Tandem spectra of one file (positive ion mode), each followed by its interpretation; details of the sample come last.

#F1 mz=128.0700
82.065 87 C5H8N+ loss of CH2O2
83.060 1
84.081 2
100.076 20 C5H10NO+ loss of CO
102.985 4
110.060 100 C6H8NO+ loss of H2O
111.044 82 C6H7O2+ loss of NH3
128.071 32 precursor
Assignment: Composition C6H10NO2+; not identified further. Estimated probability 1.00. Eluted at 657 s.

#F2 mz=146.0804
53.934 1
66.969 1
71.920 1
88.117 1
94.884 1
95.090 1
100.075 2
102.985 25
111.044 2
117.934 1
128.071 100 C6H10NO2+ loss of H2O
129.074 12
142.992 1
Assignment: Ion C6H12NO3+, likely [M+H]+ of C6H11NO3; structure open. Estimated probability 0.97. Eluted at 511 s.

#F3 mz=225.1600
96.081 3
98.096 100 C6H12N+
102.985 3
105.033 9 C7H5O+
140.977 4
147.044 10
158.987 1
167.917 1
178.123 2
180.138 3
190.123 2
196.133 29 C11H18NO2+ loss of CH3N
198.149 11 C11H20NO2+ loss of HCN
206.867 2
206.928 2
207.113 1
207.149 16 C12H19N2O+ loss of H2O
207.979 4
208.097 3
208.133 52 C12H18NO2+ loss of NH3
209.039 3
225.160 12 precursor
Assignment: Composition C12H21N2O2+; not identified further. Estimated probability 0.99. Eluted at 593 s.

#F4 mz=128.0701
72.044 1
82.065 67 C5H8N+ loss of CH2O2
84.081 2
100.076 36 C5H10NO+ loss of CO
102.985 2
110.060 63 C6H8NO+ loss of H2O
111.044 100 C6H7O2+ loss of NH3
128.071 21 precursor
Assignment: Composition C6H10NO2+; not identified further. Estimated probability 1.00. Eluted at 552 s.

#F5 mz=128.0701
72.044 3
82.065 79 C5H8N+ loss of CH2O2
84.081 2
100.076 33 C5H10NO+ loss of CO
102.985 2
110.060 74 C6H8NO+ loss of H2O
111.044 100 C6H7O2+ loss of NH3
128.071 23 precursor
Assignment: Composition C6H10NO2+; not identified further. Estimated probability 1.00. Eluted at 587 s.

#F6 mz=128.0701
82.065 44 C5H8N+ loss of CH2O2
84.081 2
100.076 30 C5H10NO+ loss of CO
102.985 2
110.060 42 C6H8NO+ loss of H2O
111.044 100 C6H7O2+ loss of NH3
128.071 14 precursor
Assignment: Composition C6H10NO2+; not identified further. Estimated probability 1.00. Eluted at 519 s.

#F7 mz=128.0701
82.065 93 C5H8N+ loss of CH2O2
84.081 2
100.076 27 C5H10NO+ loss of CO
102.985 3
110.060 100 C6H8NO+ loss of H2O
111.044 95 C6H7O2+ loss of NH3
128.071 31 precursor
Assignment: Composition C6H10NO2+; not identified further. Estimated probability 1.00. Eluted at 621 s.

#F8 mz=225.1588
96.081 3
98.096 100 C6H12N+
102.985 2
105.033 13 C7H5O+
128.070 1
140.977 5
147.044 13
158.987 1
166.946 1
167.917 3
179.126 1
180.138 4 C11H18NO+ loss of CH3NO
181.142 1
190.123 1
196.133 26 C11H18NO2+ loss of CH3N
198.149 9 C11H20NO2+ loss of HCN
206.868 2
206.928 2
207.121 17
207.149 12 C12H19N2O+ loss of H2O
208.097 1
208.133 46 C12H18NO2+ loss of NH3
209.029 1
209.039 3
225.160 11 precursor
Assignment: Composition C12H21N2O2+; not identified further. Estimated probability 0.99. Eluted at 679 s.

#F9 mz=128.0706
82.065 39 C5H8N+ loss of CH2O2
84.081 1
100.076 29 C5H10NO+ loss of CO
102.985 1
110.060 36 C6H8NO+ loss of H2O
111.044 100 C6H7O2+ loss of NH3
128.071 13 precursor
Assignment: Composition C6H10NO2+; not identified further. Estimated probability 1.00. Eluted at 450 s.

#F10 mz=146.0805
83.965 4
100.967 3
102.985 18
105.935 11
111.044 4 C6H7O2+ loss of H2O + NH3
128.071 100 C6H10NO2+ loss of H2O
129.074 18
134.991 3
Assignment: Ion C6H12NO3+, likely [M+H]+ of C6H11NO3; structure open. Estimated probability 0.96. Eluted at 543 s.

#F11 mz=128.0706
82.065 45 C5H8N+ loss of CH2O2
84.081 1
100.076 30 C5H10NO+ loss of CO
102.985 4
110.060 40 C6H8NO+ loss of H2O
111.044 100 C6H7O2+ loss of NH3
128.071 13 precursor
Assignment: Composition C6H10NO2+; not identified further. Estimated probability 1.00. Eluted at 419 s.

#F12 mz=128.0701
82.065 40 C5H8N+ loss of CH2O2
84.081 1
100.076 31 C5H10NO+ loss of CO
110.060 33 C6H8NO+ loss of H2O
111.044 100 C6H7O2+ loss of NH3
128.071 12 precursor
Assignment: Composition C6H10NO2+; not identified further. Estimated probability 1.00. Eluted at 485 s.

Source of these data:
Source given for the study: environmental samples
Acquired on: LTQ Orbitrap Velos Pro
Study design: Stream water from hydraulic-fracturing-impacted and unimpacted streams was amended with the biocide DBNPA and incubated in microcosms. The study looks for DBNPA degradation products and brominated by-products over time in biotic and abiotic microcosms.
Setting: Laurel stream
Time: day 0
Treatment: DBNPA biocide
Microcosm type: abiotic
Health: hydraulic fracturing impacted
Material: stream water
Title: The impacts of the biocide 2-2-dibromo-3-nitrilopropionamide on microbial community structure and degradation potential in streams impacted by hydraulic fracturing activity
